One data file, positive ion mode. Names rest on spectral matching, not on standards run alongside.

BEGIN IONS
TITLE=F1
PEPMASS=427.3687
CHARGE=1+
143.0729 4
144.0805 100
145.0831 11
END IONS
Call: Likely formula C28H46N2O ([M+H]+, ion C28H47N2O+). Likely class: Indoles and derivatives. It comes off at 9.6 min.
Peak formulas, by exact mass: 144.0805 = C10H10N+

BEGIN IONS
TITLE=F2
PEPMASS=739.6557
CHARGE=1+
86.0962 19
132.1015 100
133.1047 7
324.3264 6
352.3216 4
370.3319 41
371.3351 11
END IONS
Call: Composition C44H87N2O6+; not identified further. Likely class: Carboxylic acids and derivatives. It comes off at 8.8 min.
Ranked candidates for C22H43NO3 [2M+H]+: Leu-C16:0, CCCCCCCCCCCCCCCC(=O)NC(CC(C)C)C(=O)O 0.30; N-Palmitoyl isoleucine, CCCCCCCCCCCCCCCC(=O)NC(C(=O)O)C(C)CC 0.09; 2-(hexadecanoylamino)hexanoic acid, CCCCCCCCCCCCCCCC(=O)NC(CCCC)C(=O)O 0.04; other 0.57
Peak formulas, by exact mass: 86.0962 = C5H12N+; 132.1015 = C6H14NO2+; 324.3264 = C21H42NO+; 352.3216 = C22H42NO2+; 370.3319 = C22H44NO3+

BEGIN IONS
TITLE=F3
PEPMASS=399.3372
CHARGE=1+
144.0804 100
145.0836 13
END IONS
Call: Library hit: N-Palmitoyltryptamine; C26H42N2O; [M+H]+; CCCCCCCCCCCCCCCC(=O)NCCc1c[nH]c2ccccc12. Branching and double-bond position are not determined by this spectrum. Compound class: Organoheterocyclic compounds > Indoles and derivatives. It comes off at 9.2 min.
Peak formulas, by exact mass: 144.0804 = C10H10N+

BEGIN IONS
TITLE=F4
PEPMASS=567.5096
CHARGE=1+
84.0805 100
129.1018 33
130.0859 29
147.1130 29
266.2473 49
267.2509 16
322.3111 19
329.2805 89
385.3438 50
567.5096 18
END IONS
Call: Composition C34H67N2O4+; not identified further. It comes off at 9.9 min.
Peak formulas, by exact mass: 84.0805 = C5H10N+; 129.1018 = C6H13N2O+; 130.0859 = C6H12NO2+; 147.1130 = C6H15N2O2+; 266.2473 = C17H32NO+; 329.2805 = C18H37N2O3+; 567.5096 = C34H67N2O4+ (precursor)

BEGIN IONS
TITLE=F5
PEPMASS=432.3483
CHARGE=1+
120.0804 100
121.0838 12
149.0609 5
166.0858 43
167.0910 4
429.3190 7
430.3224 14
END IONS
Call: C27H45NO3, [M+H]+, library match (level 2). SMILES CCCCCCCCCCCCCCCCCC(=O)NC(Cc1ccccc1)C(=O)O Branching and double-bond position are not determined by this spectrum. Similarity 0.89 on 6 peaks. It comes off at 9.3 min.
Peak formulas, by exact mass: 120.0804 = C8H10N+; 166.0858 = C9H12NO2+

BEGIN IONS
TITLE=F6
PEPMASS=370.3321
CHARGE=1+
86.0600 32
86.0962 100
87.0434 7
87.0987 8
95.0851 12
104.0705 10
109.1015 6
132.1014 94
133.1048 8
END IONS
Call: Composition C22H44NO3+; not identified further. Likely class: Carboxylic acids and derivatives. It comes off at 8.7 min.
Peak formulas, by exact mass: 86.0600 = C4H8NO+; 86.0962 = C5H12N+; 87.0434 = C4H7O2+; 95.0851 = C7H11+; 104.0705 = C4H10NO2+; 109.1015 = C8H13+; 132.1014 = C6H14NO2+

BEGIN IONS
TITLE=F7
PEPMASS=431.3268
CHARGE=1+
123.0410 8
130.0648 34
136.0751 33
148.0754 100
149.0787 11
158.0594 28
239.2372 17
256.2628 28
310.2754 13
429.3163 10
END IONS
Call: Likely formula C26H42N2O3 ([M+H]+, ion C26H43N2O3+). It comes off at 8.8 min.
Ranked candidates for C26H42N2O3 [M+H]+: CCCCCCCCCCCCCCCC(=O)NCCC(=O)c1ccccc1NC=O (in silico) 0.19; other 0.81
Peak formulas, by exact mass: 130.0648 = C9H8N+; 136.0751 = C8H10NO+; 148.0754 = C9H10NO+; 158.0594 = C10H8NO+; 239.2372 = C16H31O+; 256.2628 = C16H34NO+

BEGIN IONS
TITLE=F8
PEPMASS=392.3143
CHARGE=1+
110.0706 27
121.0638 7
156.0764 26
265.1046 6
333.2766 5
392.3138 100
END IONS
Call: Likely formula C22H43NO3 ([M+Na]+, ion C22H43NNaO3+). Likely class: Carboxylic acids and derivatives. Another ion of the same compound would help confirm this. It comes off at 8.7 min.
Peak formulas, by exact mass: 121.0638 = C8H9O+; 392.3138 = C22H43NNaO3+ (precursor)

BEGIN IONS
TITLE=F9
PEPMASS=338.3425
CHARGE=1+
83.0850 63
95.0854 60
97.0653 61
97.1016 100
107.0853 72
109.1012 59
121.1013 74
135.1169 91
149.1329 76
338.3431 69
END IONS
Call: FA 22:1 amide, C22H43NO, [M+H]+ (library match). Belongs to fatty acid amide. It comes off at 9.9 min.
Peak formulas, by exact mass: 83.0850 = C6H11+; 95.0854 = C7H11+; 97.0653 = C6H9O+; 97.1016 = C7H13+; 107.0853 = C8H11+; 109.1012 = C8H13+; 121.1013 = C9H13+; 135.1169 = C10H15+; 149.1329 = C11H17+; 338.3431 = C22H44NO+ (precursor)

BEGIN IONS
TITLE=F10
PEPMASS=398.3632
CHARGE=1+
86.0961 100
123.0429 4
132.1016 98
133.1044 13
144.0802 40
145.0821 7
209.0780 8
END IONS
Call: Likely formula C24H47NO3 ([M+H]+, ion C24H48NO3+). Likely class: Carboxylic acids and derivatives. It comes off at 9.3 min.
Ranked candidates for C24H47NO3 [M+H]+: 4-methyl-2-(octadecanoylamino)pentanoic acid, CCCCCCCCCCCCCCCCCC(=O)NC(CC(C)C)C(=O)O 0.35; 3-methyl-2-(octadecanoylamino)pentanoic acid, CCCCCCCCCCCCCCCCCC(=O)NC(C(=O)O)C(C)CC 0.05; other 0.60
Peak formulas, by exact mass: 86.0961 = C5H12N+; 123.0429 = C7H7O2+; 132.1016 = C6H14NO2+

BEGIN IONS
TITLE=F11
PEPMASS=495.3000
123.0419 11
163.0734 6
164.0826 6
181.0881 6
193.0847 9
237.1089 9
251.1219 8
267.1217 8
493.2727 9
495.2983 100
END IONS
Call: Not annotated. It comes off at 9.7 min.

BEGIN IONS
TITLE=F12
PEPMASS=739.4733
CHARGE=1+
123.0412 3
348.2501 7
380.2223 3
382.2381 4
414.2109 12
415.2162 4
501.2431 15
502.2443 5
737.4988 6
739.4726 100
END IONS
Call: Likely formula C38H72N2O6S2 ([M+Na]+, ion C38H72N2NaO6S2+). Likely class: Carboxylic acids and derivatives. Another ion of the same compound would help confirm this. It comes off at 10.5 min.
Peak formulas, by exact mass: 123.0412 = C5H8NaO2+; 348.2501 = C19H35NNaO3+; 739.4726 = C38H72N2NaO6S2+ (precursor)

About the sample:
Instrument: maXis
Method: LC-MS/MS positive mode, maXis Q-ToF
Run type: standard
Material: synthetic N-acyl amide mixture from C16:0 fatty acid
Data set: Synthetic mixtures of acyl amides
